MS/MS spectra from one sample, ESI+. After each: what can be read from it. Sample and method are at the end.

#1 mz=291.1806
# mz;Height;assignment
273.170;3;
269.050;2;
256.163;6;
255.159;36;C14H23O4+ (2 H2O lost)
251.040;1;
216.132;1;
215.128;9;C11H19O4+ (C3H8O2 lost)
197.118;2;
197.082;2;
188.100;5;
187.097;48;C9H15O4+
179.107;2;
170.089;3;
169.086;29;
161.096;1;
152.079;4;
151.112;4;C10H15O+
151.076;44;C9H11O2+
142.095;2;
141.091;25;C8H13O2+
133.102;8;C10H13+
133.065;1;
124.084;9;
123.081;100;C8H11O+
109.101;2;
107.086;2;
105.070;10;C8H9+
101.024;2;
97.065;2;
96.089;2;
95.086;22;C7H11+
91.054;1;
82.073;2;
81.070;20;C6H9+
79.054;7;C6H7+
69.070;4;
-> Likely formula C14H26O6 ([M+H]+, ion C14H27O6+). Estimated probability 0.98. Retention 3.0 min.

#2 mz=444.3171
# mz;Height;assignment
427.290;2;
299.140;1;
293.196;1;
219.160;1;
205.144;4;C10H21O4+
192.132;2;
191.128;9;C9H19O4+
177.112;4;C8H17O4+
161.118;5;C8H17O3+
148.105;2;
147.102;27;C7H15O3+
145.086;2;
137.060;5;C8H9O2+
134.090;3;
133.086;51;C6H13O3+
131.071;2;
117.091;2;
107.071;2;
103.076;31;C5H11O2+
101.060;9;C5H9O2+
90.063;6;
89.060;100;C4H9O2+
87.081;2;
87.044;8;C4H7O2+
85.065;1;
60.053;2;
59.050;43;C3H7O+
-> Likely formula C20H42O9 ([M+NH4]+, ion C20H46NO9+). Class: Organooxygen compounds. Estimated probability 0.98. Retention 3.1 min.

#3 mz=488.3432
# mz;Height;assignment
471.318;1;
355.198;1;
293.196;1;
235.154;2;
205.144;3;
192.132;1;
191.128;9;C9H19O4+
177.112;4;C8H17O4+
161.117;4;
148.105;2;
147.102;28;C7H15O3+
145.086;2;
134.090;3;
133.086;49;C6H13O3+
131.107;2;
131.071;2;
129.091;1;
117.091;2;
117.055;3;
107.070;2;
104.079;2;
103.076;32;C5H11O2+
101.060;7;C5H9O2+
91.889;3;
90.063;4;
89.060;100;C4H9O2+
87.081;2;
87.044;8;C4H7O2+
85.065;2;
80.948;1;
73.065;1;
73.029;2;
60.053;1;
59.050;42;C3H7O+
57.034;1;
-> Likely formula C22H46O10 ([M+NH4]+, ion C22H50NO10+). Class: Organooxygen compounds. Estimated probability 0.99. Retention 3.1 min.
Chance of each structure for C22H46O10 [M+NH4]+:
  CCCOCCOCCOCCOCCOCCOCCOCCOCCOCCOC (0.28)
  COCCOCCOCCOCCOCCOCCOCCOCCOCCOC(C)C (0.11)
  not listed (0.61)

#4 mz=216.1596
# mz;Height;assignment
216.160;6;C11H22NO3+ (precursor)
201.113;6;
200.201;9;
199.153;7;
198.149;100;C11H20NO2+ (H2O lost)
182.127;6;
181.123;15;C11H17O2+ (H2O + NH3 lost)
176.972;7;
170.154;29;C10H20NO+ (CH2O2 lost)
153.091;19;C9H13O2+ (C2H9NO lost)
152.079;16;
151.075;42;
141.091;8;C8H13O2+ (C3H9NO lost)
135.081;9;C9H11O+ (C2H11NO2 lost)
125.096;7;C8H13O+ (C3H9NO2 lost)
124.084;17;
123.081;40;C8H11O+ (C3H11NO2 lost)
121.101;10;C9H13+ (C2H9NO3 lost)
118.087;9;
109.101;7;C8H13+
107.086;7;C8H11+
106.086;8;
105.070;12;C8H9+
99.044;9;C5H7O2+
97.065;10;C6H9O+
95.086;16;C7H11+
93.070;9;C7H9+
90.977;16;
88.076;20;
81.070;10;C6H9+
80.948;80;
79.054;6;C6H7+
72.081;10;
72.045;11;
67.055;6;C5H7+
62.982;13;
-> The ion is C11H22NO3+. Estimated probability 1.00. Retention 3.1 min.

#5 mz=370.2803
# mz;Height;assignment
354.257;3;
353.254;11;C17H37O7+ (NH3 lost)
280.960;1;
253.869;1;
237.170;2;
219.159;5;
195.136;2;
191.107;3;
181.026;1;
179.128;1;
175.133;3;
161.117;14;C8H17O3+
145.102;1;
131.071;3;
124.054;1;
117.091;12;C6H13O2+
117.055;4;C5H9O3+
115.076;2;
104.079;2;
103.075;39;C5H11O2+
101.865;1;
101.060;6;C5H9O2+
101.057;1;
99.080;2;
91.889;1;
89.060;3;
85.029;2;
73.065;3;
60.053;3;
59.050;100;C3H7O+
57.034;5;C3H5O+
-> Likely formula C17H36O7 ([M+NH4]+, ion C17H40NO7+). Estimated probability 0.95. Retention 3.1 min.
Chance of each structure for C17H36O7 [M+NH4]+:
  CC(O)COC(C)COC(C)COC(C)COC(C)COCCO (in silico) (0.10)
  CC(CO)OCC(C)OCC(C)OCC(C)OCC(C)OCCO (in silico) (0.03)
  not listed (0.87)

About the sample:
Source: Homo sapiens
Mass spectrometer: Q Exactive
Study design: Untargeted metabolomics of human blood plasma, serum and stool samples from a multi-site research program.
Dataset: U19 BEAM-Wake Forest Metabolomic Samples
